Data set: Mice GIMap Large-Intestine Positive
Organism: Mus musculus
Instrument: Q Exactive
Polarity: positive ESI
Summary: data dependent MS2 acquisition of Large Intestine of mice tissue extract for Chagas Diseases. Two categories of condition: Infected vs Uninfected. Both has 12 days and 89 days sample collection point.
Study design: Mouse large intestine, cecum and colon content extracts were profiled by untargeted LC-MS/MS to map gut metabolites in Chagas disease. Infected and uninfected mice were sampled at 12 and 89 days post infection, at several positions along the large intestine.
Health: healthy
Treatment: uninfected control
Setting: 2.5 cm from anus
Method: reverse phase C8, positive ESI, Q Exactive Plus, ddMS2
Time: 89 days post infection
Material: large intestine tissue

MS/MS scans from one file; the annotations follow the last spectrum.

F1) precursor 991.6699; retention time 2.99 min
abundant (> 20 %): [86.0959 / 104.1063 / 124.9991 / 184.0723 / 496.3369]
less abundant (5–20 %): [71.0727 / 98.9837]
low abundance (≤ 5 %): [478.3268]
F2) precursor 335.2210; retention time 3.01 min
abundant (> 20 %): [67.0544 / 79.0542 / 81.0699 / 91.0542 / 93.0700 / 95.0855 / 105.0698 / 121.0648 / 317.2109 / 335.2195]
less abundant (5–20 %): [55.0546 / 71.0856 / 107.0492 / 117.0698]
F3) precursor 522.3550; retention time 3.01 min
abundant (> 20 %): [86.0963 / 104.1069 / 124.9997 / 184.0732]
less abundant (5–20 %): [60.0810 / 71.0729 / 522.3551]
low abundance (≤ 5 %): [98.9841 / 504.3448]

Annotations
F1 (991.6699): The ion is C48H101N2O14P2+. Confidence 0.98.
Peak formulas, by exact mass: 86.0959 C5H12N+ | 98.9837 H4O4P+ | 104.1063 C5H14NO+ | 184.0723 C9H12O4+•
F2 (335.2210): Not annotated.
F3 (522.3550): LPC 18:1, C26H52NO7P, [M+H]+; lysophosphatidylcholine by its class-specific fragments.
Peak formulas, by exact mass: 60.0810 C3H10N+ | 86.0963 C5H12N+ | 98.9841 H4O4P+ | 104.1069 C5H14NO+ | 124.9997 C2H6O4P+ | 184.0732 C5H15NO4P+ | 504.3448 C26H51NO6P+ loss of H2O | 522.3551 C26H53NO7P+ precursor
